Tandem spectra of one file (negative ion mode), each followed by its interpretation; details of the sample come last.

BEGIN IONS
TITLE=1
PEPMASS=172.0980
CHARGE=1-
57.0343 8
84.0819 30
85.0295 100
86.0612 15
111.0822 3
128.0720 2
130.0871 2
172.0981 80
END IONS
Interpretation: Likely formula C8H15NO3 ([M-H]-, ion C8H14NO3-). RT = 832 s Energy setting: 37.
Ranked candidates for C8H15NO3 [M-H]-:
- CC(C)(C(=O)O)N1CCOCC1 0.33
- something else 0.67
Assigned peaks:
- 57.0343 C3H5O-
- 84.0819 C5H10N- (loss of C3H4O3)
- 85.0295 C4H5O2- (loss of C4H9NO)
- 86.0612 C4H8NO- (loss of C4H6O2)
- 172.0981 C8H14NO3- (precursor)

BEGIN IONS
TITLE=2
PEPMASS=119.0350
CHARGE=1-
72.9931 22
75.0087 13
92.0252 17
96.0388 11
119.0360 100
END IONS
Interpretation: The ion is C4H7O4-. RT = 835 s Energy setting: 37.
Assigned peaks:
- 72.9931 C2HO3- (loss of C2H6O)
- 75.0087 C2H3O3- (loss of C2H4O)
- 119.0360 C4H7O4- (precursor)

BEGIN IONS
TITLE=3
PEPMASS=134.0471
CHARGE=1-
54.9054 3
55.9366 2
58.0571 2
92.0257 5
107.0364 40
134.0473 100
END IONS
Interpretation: The ion is C5H4N5-. RT = 844 s Energy setting: 37.
Assigned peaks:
- 92.0257 C4H2N3- (loss of CH2N2)
- 107.0364 C4H3N4- (loss of HCN)
- 134.0473 C5H4N5- (precursor)

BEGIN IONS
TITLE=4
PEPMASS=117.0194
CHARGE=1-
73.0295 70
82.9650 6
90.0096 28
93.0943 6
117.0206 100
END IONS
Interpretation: Likely formula C4H6O4 ([M-H]-, ion C4H5O4-). RT = 824 s Energy setting: 37.
Ranked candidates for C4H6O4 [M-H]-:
- Succinic acid, O=C(O)CCC(=O)O 0.36
- Methylmalonic acid, CC(C(=O)O)C(=O)O 0.06
- CC(O)C(=O)C(=O)O 0.06
- something else 0.52
Assigned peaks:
- 73.0295 C3H5O2- (loss of CO2)
- 117.0206 C4H5O4- (precursor)

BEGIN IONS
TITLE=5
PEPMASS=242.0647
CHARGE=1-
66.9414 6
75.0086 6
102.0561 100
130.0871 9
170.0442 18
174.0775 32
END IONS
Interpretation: Likely formula C7H13NO4 ([M-H+HCOONa]-, ion C8H13NNaO6-). This ion alone may not settle the call. RT = 831 s Energy setting: 37.
Assigned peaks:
- 75.0086 C2H3O3-
- 102.0561 C4H8NO2-
- 130.0871 C6H12NO2-
- 170.0442 C5H9NNaO4- (loss of C3H4O2)
- 174.0775 C7H12NO4- (loss of CHNaO2)

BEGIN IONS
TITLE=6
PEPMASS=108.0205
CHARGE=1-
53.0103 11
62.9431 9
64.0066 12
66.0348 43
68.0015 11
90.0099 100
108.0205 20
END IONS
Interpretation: Likely formula C4H3N3O ([M-H]-, ion C4H2N3O-). RT = 832 s Energy setting: 37.
Ranked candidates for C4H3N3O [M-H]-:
- 2-[amino(hydroxy)methylidene]propanedinitrile, N#CC(C#N)=C(N)O 0.20
- N#CCC(C#N)=NO (in silico) 0.11
- 2-[(hydroxyamino)methylidene]propanedinitrile, N#CC(C#N)=CNO 0.07
- something else 0.62
Assigned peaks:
- 64.0066 C3N2-•
- 68.0015 C2N2O-•
- 90.0099 C4N3- (loss of H2O)
- 108.0205 C4H2N3O- (precursor)

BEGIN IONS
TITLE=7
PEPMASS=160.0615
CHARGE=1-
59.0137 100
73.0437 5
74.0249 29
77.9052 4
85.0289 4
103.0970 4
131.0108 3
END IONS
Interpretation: The ion is C6H10NO4-. RT = 841 s Energy setting: 37.
Assigned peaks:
- 59.0137 C2H3O2-
- 74.0249 C2H4NO2- (loss of C4H6O2)
- 85.0289 C4H5O2- (loss of C2H5NO2)

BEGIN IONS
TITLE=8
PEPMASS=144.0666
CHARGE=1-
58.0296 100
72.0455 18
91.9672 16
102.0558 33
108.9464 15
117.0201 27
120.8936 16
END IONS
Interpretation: Likely formula C6H11NO3 ([M-H]-, ion C6H10NO3-). RT = 839 s Energy setting: 37.
Ranked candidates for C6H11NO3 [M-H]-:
- 4-acetamidobutanoate, CC(=O)NCCCC(=O)O 0.30
- 3-acetamidobutanoic acid, CC(=O)NC(C)CC(=O)O 0.12
- 2-acetamidobutanoic acid, CCC(NC(C)=O)C(=O)O 0.06
- something else 0.52
Assigned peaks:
- 58.0296 C2H4NO- (loss of C4H6O2)
- 72.0455 C3H6NO- (loss of C3H4O2)
- 102.0558 C4H8NO2- (loss of C2H2O)

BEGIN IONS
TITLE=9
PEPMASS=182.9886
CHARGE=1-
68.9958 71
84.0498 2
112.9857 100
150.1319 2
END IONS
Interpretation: The ion is C3HF6O2-. RT = 824 s Energy setting: 37.
Assigned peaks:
- 68.9958 CF3-
- 112.9857 C2F3O2- (loss of CHF3)

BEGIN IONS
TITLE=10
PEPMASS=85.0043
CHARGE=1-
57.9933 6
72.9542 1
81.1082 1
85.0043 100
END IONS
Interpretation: Likely formula C2H2N2O2 ([M-H]-, ion C2HN2O2-). RT = 822 s Energy setting: 37.
Ranked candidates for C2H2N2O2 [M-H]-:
- 1-cyano-N-hydroxyformamide, N#CC(=O)NO 0.26
- something else 0.74
Assigned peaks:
- 57.9933 CNO2- (loss of HCN)
- 85.0043 C2HN2O2- (precursor)

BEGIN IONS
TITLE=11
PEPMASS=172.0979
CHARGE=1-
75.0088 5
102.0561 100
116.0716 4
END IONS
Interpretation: Likely formula C8H15NO3 ([M-H]-, ion C8H14NO3-). Likely class: Carboxylic acids and derivatives. RT = 830 s Energy setting: 37.
Assigned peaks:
- 75.0088 C2H3O3- (loss of C6H11N)
- 102.0561 C4H8NO2- (loss of C4H6O)

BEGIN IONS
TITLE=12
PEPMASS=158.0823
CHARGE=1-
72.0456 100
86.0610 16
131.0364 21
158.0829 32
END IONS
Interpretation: Likely formula C7H13NO3 ([M-H]-, ion C7H12NO3-). RT = 840 s Energy setting: 37.
Assigned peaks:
- 72.0456 C3H6NO- (loss of C4H6O2)
- 86.0610 C4H8NO- (loss of C3H4O2)
- 158.0829 C7H12NO3- (precursor)

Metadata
Organism: Mus musculus
MS platform: Thermo Q Exactive Plus Orbitrap
Treatment: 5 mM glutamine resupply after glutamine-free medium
Material: primary hepatocytes
Genotype: GLS2 knockout
Time: 60 min after glutamine
Sample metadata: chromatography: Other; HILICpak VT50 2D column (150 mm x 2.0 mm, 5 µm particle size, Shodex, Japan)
Project: GLS2KO vs WT mouse hepatocytes
Accession: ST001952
